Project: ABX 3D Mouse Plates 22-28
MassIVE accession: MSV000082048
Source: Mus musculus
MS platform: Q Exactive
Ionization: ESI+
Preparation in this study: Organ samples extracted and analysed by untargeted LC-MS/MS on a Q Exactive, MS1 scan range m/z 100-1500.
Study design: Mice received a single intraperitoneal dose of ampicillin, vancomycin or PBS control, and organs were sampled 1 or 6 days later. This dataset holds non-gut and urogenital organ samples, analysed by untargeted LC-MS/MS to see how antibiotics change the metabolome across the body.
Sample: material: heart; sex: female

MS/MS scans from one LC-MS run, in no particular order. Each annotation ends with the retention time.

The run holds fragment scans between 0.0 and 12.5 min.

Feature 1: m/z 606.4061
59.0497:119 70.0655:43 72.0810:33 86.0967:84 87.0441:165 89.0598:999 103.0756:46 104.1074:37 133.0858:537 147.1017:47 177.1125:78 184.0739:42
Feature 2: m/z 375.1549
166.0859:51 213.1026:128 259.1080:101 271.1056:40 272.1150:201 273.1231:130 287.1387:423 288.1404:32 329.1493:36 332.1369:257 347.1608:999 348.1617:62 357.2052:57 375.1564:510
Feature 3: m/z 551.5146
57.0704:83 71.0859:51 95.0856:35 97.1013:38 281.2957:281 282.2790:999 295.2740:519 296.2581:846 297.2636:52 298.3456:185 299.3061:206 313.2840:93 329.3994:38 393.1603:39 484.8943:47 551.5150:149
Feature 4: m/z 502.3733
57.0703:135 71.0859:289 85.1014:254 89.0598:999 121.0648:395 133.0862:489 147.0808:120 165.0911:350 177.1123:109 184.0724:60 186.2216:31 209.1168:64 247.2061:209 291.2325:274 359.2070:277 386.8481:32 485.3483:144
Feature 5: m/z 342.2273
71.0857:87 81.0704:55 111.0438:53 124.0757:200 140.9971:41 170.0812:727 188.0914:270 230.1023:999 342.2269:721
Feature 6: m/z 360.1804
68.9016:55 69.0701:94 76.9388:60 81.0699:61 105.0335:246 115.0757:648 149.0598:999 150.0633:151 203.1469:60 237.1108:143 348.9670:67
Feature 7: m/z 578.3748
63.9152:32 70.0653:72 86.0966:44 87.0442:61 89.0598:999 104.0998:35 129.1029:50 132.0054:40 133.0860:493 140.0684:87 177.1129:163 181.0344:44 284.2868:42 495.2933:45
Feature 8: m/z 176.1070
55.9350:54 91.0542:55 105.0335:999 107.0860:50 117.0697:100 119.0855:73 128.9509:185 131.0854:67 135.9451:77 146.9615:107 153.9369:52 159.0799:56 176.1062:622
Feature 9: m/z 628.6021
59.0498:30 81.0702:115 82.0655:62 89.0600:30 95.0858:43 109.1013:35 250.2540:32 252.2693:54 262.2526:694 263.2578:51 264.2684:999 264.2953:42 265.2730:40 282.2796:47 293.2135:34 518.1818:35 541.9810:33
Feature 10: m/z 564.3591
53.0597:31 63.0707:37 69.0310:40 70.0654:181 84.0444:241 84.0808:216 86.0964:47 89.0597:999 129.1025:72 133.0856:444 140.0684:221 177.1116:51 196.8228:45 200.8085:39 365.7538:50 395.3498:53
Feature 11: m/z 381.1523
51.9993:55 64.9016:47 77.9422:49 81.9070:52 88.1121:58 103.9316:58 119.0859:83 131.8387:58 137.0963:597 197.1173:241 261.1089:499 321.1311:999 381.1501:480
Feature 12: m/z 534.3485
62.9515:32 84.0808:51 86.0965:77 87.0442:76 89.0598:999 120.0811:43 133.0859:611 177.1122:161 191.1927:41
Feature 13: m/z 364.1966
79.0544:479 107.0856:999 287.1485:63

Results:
1 (606.4061): C27H60NO13+; most likely C27H56O13 as [M+NH4]+. No structure assigned. It comes off at 3.5 min.
2 (375.1549): C19H23N2O6+; most likely C19H22N2O6 as [M+H]+. No structure assigned. It comes off at 4.6 min.
Possible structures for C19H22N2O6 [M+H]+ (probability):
- 0.27 Cc1c(C=O)[nH]c(Cc2[nH]c(C=O)c(C)c2CCC(=O)O)c1CCC(=O)O
- 0.04 COC(=O)CCc1c(C=O)[nH]c(C=C2NC(=O)C(CCC(=O)O)=C2C)c1C (in silico)
- 0.03 COC(=O)CCc1c(C=C2NC(=O)C(C)=C2CCC(=O)O)[nH]c(C=O)c1C (in silico)
- 0.66 other
3 (551.5146): Ion formula probably C34H67N2O3+. It comes off at 9.4 min.
4 (502.3733): Fragment formulas: 359.2070 C18H31O7+, 247.2061 C17H27O+, 165.0911 C10H13O2+, 121.0648 C8H9O+, 85.1014 C6H13+, 71.0859 C5H11+. Composition C27H52NO7+; not identified further. Class: Benzene and substituted derivatives. Estimated probability 1.00. It comes off at 6.9 min.
5 (342.2273): Main product ions: 230.1023 C10H16NO5+, 188.0914 C8H14NO4+, 170.0812 C8H12NO3+. Precursor ion composition C18H32NO5+; no structure assigned. It comes off at 5.8 min.
6 (360.1804): C20H26NO5+; most likely C20H22O5 as [M+NH4]+. No structure assigned. It comes off at 5.8 min.
7 (578.3748): C25H56NO13+; most likely C25H52O13 as [M+NH4]+. No structure assigned. Class: Organooxygen compounds. It comes off at 3.1 min.
Possible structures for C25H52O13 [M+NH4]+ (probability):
- 0.24 COCCOCCOCCOCCOCCOCCOCCOCCOCCOCCOCCOCCO
- 0.06 OCCOCCOCCOCCOCCOCCCOCCOCCOCCOCCOCCOCCO (in silico)
- 0.70 other
8 (176.1070): Composition C11H14NO+; not identified further. Estimated probability 0.99. It comes off at 3.8 min.
9 (628.6021): Fragment formulas: 282.2796 C18H36NO+, 264.2684 C18H34N+, 262.2526 C18H32N+, 252.2693 C17H34N+, 82.0655 C5H8N+, 81.0702 C6H9+. Lipid: Cer 42:3;O2 (C42H79NO3, [M+H-H2O]+). Sum composition; the individual chains are not resolved. It comes off at 9.7 min.
10 (564.3591): Composition C24H54NO13+; not identified further. Class: Organooxygen compounds. It comes off at 3.0 min.
11 (381.1523): C17H26NaO8+; most likely C17H26O8 as [M+Na]+. No structure assigned. Class: Carboxylic acids and derivatives. It comes off at 4.0 min.
Possible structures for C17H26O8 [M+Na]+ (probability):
- 0.07 CCC(=O)C(OC(C)=O)C1OC(C)C(C)C(OC(C)=O)C1OC(C)=O
- 0.06 CCC1CC(COC(C)=O)C(OC(C)=O)C(OC(C)=O)C1OC(C)=O
- 0.87 other
12 (534.3485): C23H52NO12+; most likely C23H48O12 as [M+NH4]+. No structure assigned. Class: Organooxygen compounds. It comes off at 3.1 min.
Possible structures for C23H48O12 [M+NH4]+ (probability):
- 0.30 CC(O)COCCOCCOCCOCCOCCOCCOCCOCCOCCOCCO
- 0.28 COCCOCCOCCOCCOCCOCCOCCOCCOCCOCCOCCO
- 0.12 OCCCOCCOCCOCCOCCOCCOCCOCCOCCOCCOCCO
- 0.03 CC(CO)OCCOCCOCCOCCOCCOCCOCCOCCOCCOCCO (in silico)
- 0.27 other
13 (364.1966): Peaks explained: 107.0856 C8H11+, 79.0544 C6H7+. C16H30NO8+; most likely C16H26O8 as [M+NH4]+. No structure assigned. Class: Carboxylic acids and derivatives. Estimated probability 0.99. It comes off at 4.5 min.
Possible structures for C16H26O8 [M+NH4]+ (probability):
- 0.20 3,6,8-triacetyloxyoctyl acetate, CC(=O)OCCC(CCC(CCOC(C)=O)OC(C)=O)OC(C)=O
- 0.08 [6-acetyloxy-2,5-bis(acetyloxymethyl)hexyl] acetate, CC(=O)OCC(CCC(COC(C)=O)COC(C)=O)COC(C)=O
- 0.04 2,7,8-triacetyloxyoctyl acetate, CC(=O)OCC(CCCCC(COC(C)=O)OC(C)=O)OC(C)=O
- 0.04 (3,5,6-triacetyloxy-2-methylheptyl) acetate, CC(=O)OCC(C)C(CC(OC(C)=O)C(C)OC(C)=O)OC(C)=O
- 0.64 other
